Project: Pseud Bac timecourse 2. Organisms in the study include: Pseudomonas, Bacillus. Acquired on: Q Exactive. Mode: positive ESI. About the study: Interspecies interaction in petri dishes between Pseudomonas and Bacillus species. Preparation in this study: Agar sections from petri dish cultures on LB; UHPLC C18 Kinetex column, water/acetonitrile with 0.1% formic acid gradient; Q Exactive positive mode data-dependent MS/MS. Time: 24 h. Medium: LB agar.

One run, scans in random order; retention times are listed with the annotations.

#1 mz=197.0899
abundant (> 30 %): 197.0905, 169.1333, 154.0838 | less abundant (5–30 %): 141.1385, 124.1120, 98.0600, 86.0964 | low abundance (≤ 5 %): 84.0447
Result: C7H14N2NaO3+; most likely C7H14N2O3 as [M+Na]+. No structure assigned. Class: Carboxylic acids and derivatives. Retention 1.7 min.
Candidates for C7H14N2O3 [M+Na]+, with the chance of each: CC(C)CC(NC(N)=O)C(=O)O: 0.19; 2-(carbamoylamino)-3-methylpentanoic acid, CCC(C)C(NC(N)=O)C(=O)O: 0.17; other: 0.64
Peak formulas, by exact mass: 197.0905 = C7H14N2NaO3+ (precursor); 154.0838 = C6H13NNaO2+ loss of HNCO; 98.0600 = C5H8NO+ loss of C2H6NNaO2; 86.0964 = C5H12N+; 84.0447 = C4H6NO+

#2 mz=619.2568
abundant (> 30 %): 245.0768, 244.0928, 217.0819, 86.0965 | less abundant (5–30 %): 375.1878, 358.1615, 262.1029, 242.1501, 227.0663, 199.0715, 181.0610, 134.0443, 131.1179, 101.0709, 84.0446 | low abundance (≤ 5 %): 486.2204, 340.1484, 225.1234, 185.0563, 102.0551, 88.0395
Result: C24H39N6O13+; most likely C24H38N6O13 as [M+H]+. No structure assigned. Class: Carboxylic acids and derivatives. Retention 1.0 min.
Candidates for C24H38N6O13 [M+H]+, with the chance of each: CC(C)CC(NC(=O)C(CCC(=O)O)NC(=O)C(N)CC(=O)O)C(=O)NC(CCC(N)=O)C(=O)NC(CC(=O)O)C(=O)O (in silico): 0.16; other: 0.84
Peak formulas, by exact mass: 375.1878 = C15H27N4O7+; 358.1615 = C15H24N3O7+; 262.1029 = C9H16N3O6+; 245.0768 = C9H13N2O6+; 244.0928 = C9H14N3O5+; 242.1501 = C11H20N3O3+; 227.0663 = C9H11N2O5+; 217.0819 = C8H13N2O5+; 199.0715 = C8H11N2O4+; 181.0610 = C8H9N2O3+; 134.0443 = C4H8NO4+; 131.1179 = C6H15N2O+; 101.0709 = C4H9N2O+; 86.0965 = C5H12N+; 84.0446 = C4H6NO+

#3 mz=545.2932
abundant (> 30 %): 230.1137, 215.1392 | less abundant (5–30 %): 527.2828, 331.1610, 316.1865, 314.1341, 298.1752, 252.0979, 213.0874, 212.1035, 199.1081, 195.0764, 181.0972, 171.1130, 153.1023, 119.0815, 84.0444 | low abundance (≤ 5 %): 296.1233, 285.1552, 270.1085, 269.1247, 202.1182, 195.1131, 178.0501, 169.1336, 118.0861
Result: C23H41N6O9+; most likely C23H40N6O9 as [M+H]+. No structure assigned. Class: Carboxylic acids and derivatives. Retention 1.1 min.
Candidates for C23H40N6O9 [M+H]+, with the chance of each: CC(C)C(NC(=O)C1CCCN1C(=O)C(NC(=O)C(CCC(N)=O)NC(=O)C(N)C(C)O)C(C)O)C(=O)O (in silico): 0.22; other: 0.78
Peak formulas, by exact mass: 527.2828 = C23H39N6O8+ loss of H2O; 331.1610 = C13H23N4O6+; 316.1865 = C14H26N3O5+; 314.1341 = C13H20N3O6+; 252.0979 = C11H14N3O4+; 230.1137 = C9H16N3O4+; 215.1392 = C10H19N2O3+; 213.0874 = C9H13N2O4+; 212.1035 = C9H14N3O3+; 199.1081 = C9H15N2O3+; 195.0764 = C9H11N2O3+; 181.0972 = C9H13N2O2+; 171.1130 = C8H15N2O2+; 153.1023 = C8H13N2O+; 119.0815 = C4H11N2O2+; 84.0444 = C4H6NO+

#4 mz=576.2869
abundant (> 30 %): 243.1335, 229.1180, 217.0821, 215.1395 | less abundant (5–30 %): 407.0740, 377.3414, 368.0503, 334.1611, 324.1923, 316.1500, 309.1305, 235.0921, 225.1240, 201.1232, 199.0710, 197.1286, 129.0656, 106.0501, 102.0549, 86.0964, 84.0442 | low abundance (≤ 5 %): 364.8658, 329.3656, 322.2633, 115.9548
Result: C24H42N5O11+; most likely C24H41N5O11 as [M+H]+. No structure assigned. Class: Polypeptides. Retention 1.4 min.
Peak formulas, by exact mass: 334.1611 = C13H24N3O7+; 324.1923 = C16H26N3O4+; 316.1500 = C13H22N3O6+; 243.1335 = C11H19N2O4+; 235.0921 = C8H15N2O6+; 229.1180 = C10H17N2O4+; 225.1240 = C11H17N2O3+; 217.0821 = C8H13N2O5+; 215.1395 = C10H19N2O3+; 201.1232 = C9H17N2O3+; 199.0710 = C8H11N2O4+; 197.1286 = C10H17N2O2+; 129.0656 = C5H9N2O2+; 106.0501 = C3H8NO3+; 102.0549 = C4H8NO2+; 86.0964 = C5H12N+; 84.0442 = C4H6NO+

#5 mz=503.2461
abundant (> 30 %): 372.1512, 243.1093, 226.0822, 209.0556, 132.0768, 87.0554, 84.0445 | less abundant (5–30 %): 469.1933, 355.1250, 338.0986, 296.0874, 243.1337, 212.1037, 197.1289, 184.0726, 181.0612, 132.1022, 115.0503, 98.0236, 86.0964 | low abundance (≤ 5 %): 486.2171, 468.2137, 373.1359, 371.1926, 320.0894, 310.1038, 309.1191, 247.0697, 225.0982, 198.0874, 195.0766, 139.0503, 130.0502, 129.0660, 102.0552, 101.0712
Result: C20H35N6O9+; most likely C20H34N6O9 as [M+H]+. No structure assigned. Class: Polypeptides. Retention 1.3 min.
Candidates for C20H34N6O9 [M+H]+, with the chance of each: CC(C)CC(NC(=O)C(CCC(=O)O)NC(=O)C(CCC(N)=O)NC(=O)C(N)CC(N)=O)C(=O)O (in silico): 0.08; CCC(C)C(NC(=O)C(CCC(=O)O)NC(=O)C(CCC(N)=O)NC(=O)C(N)CC(N)=O)C(=O)O (in silico): 0.03; other: 0.89
Peak formulas, by exact mass: 372.1512 = C14H22N5O7+; 355.1250 = C14H19N4O7+; 338.0986 = C16H18O8+•; 296.0874 = C12H14N3O6+; 243.1337 = C11H19N2O4+; 243.1093 = C9H15N4O4+; 226.0822 = C9H12N3O4+; 225.0982 = C9H13N4O3+; 212.1037 = C9H14N3O3+; 209.0556 = C9H9N2O4+; 198.0874 = C8H12N3O3+; 197.1289 = C10H17N2O2+; 195.0766 = C9H11N2O3+; 184.0726 = C7H10N3O3+; 181.0612 = C8H9N2O3+; 139.0503 = C6H7N2O2+; 132.1022 = C6H14NO2+; 132.0768 = C4H10N3O2+; 115.0503 = C4H7N2O2+; 101.0712 = C4H9N2O+; 98.0236 = C4H4NO2+; 87.0554 = C3H7N2O+; 86.0964 = C5H12N+; 84.0445 = C4H6NO+

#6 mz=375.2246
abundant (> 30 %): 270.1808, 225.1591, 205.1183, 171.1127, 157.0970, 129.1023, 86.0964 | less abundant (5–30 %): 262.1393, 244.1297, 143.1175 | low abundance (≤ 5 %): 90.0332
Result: C16H31N4O6+; most likely C16H30N4O6 as [M+H]+. No structure assigned. Class: Polypeptides. Retention 1.3 min.
Candidates for C16H30N4O6 [M+H]+, with the chance of each: CCC(C)C(N)C(=O)NCC(=O)NC(C(=O)NC(CO)C(=O)O)C(C)C (in silico): 0.06; CC(C)CC(N)C(=O)NCC(=O)NC(C(=O)NC(CO)C(=O)O)C(C)C (in silico): 0.05; other: 0.89
Peak formulas, by exact mass: 270.1808 = C13H24N3O3+; 262.1393 = C10H20N3O5+; 244.1297 = C10H18N3O4+; 225.1591 = C12H21N2O2+; 205.1183 = C8H17N2O4+; 171.1127 = C8H15N2O2+; 157.0970 = C7H13N2O2+; 143.1175 = C7H15N2O+; 129.1023 = C6H13N2O+; 90.0332 = C6H4N+; 86.0964 = C5H12N+

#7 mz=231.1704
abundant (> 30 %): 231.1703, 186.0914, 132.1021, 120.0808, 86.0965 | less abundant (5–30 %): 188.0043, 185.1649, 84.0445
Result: C11H23N2O3+; most likely C11H22N2O3 as [M+H]+. No structure assigned. Class: Carboxylic acids and derivatives. Retention 1.3 min.
Peak formulas, by exact mass: 231.1703 = C11H23N2O3+ (precursor); 185.1649 = C10H21N2O+ loss of CH2O2; 132.1021 = C6H14NO2+ loss of C5H9NO; 120.0808 = C8H10N+; 86.0965 = C5H12N+; 84.0445 = C4H6NO+

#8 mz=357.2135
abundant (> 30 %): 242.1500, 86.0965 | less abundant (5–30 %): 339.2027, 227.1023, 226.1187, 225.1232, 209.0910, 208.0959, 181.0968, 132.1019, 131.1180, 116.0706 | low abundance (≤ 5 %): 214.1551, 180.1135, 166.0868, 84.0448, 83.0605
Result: C16H29N4O5+; most likely C16H28N4O5 as [M+H]+. No structure assigned. Retention 1.0 min.
Candidates for C16H28N4O5 [M+H]+, with the chance of each: Gln-Pro-Leu, CC(C)CC(NC(=O)C1CCCN1C(=O)C(N)CCC(N)=O)C(=O)O: 0.27; Gln-Pro-Ile, CCC(C)C(NC(=O)C1CCCN1C(=O)C(N)CCC(N)=O)C(=O)O: 0.15; other: 0.58
Peak formulas, by exact mass: 339.2027 = C16H27N4O4+ loss of H2O; 242.1500 = C11H20N3O3+; 227.1023 = C10H15N2O4+; 226.1187 = C10H16N3O3+; 225.1232 = C11H17N2O3+; 181.0968 = C9H13N2O2+; 180.1135 = C9H14N3O+; 132.1019 = C6H14NO2+; 131.1180 = C6H15N2O+; 116.0706 = C5H10NO2+; 86.0965 = C5H12N+

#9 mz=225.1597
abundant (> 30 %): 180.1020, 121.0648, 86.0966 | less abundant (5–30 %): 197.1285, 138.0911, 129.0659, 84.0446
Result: The ion is C12H21N2O2+. Class: Phenols. Retention 1.7 min.
Peak formulas, by exact mass: 197.1285 = C10H17N2O2+ loss of C2H4; 180.1020 = C10H14NO2+ loss of C2H7N; 138.0911 = C8H12NO+ loss of C4H9NO; 129.0659 = C5H9N2O2+ loss of C7H12; 121.0648 = C8H9O+; 86.0966 = C5H12N+; 84.0446 = C4H6NO+

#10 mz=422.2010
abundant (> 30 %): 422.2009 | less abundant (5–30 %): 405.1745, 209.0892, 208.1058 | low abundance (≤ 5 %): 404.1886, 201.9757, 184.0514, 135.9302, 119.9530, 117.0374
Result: The ion is C17H29N5NaO6+. Retention 1.1 min.
Peak formulas, by exact mass: 422.2009 = C17H29N5NaO6+ (precursor); 405.1745 = C17H26N4NaO6+ loss of NH3; 209.0892 = C8H14N2NaO3+; 208.1058 = C8H15N3NaO2+; 184.0514 = C10H6N3O+

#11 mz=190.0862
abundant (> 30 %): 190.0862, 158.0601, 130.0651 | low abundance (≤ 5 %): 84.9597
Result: C11H12NO2+; most likely C11H11NO2 as [M+H]+. No structure assigned. Retention 0.9 min.
Peak formulas, by exact mass: 190.0862 = C11H12NO2+ (precursor); 158.0601 = C10H8NO+ loss of CH4O; 130.0651 = C9H8N+ loss of C2H4O2
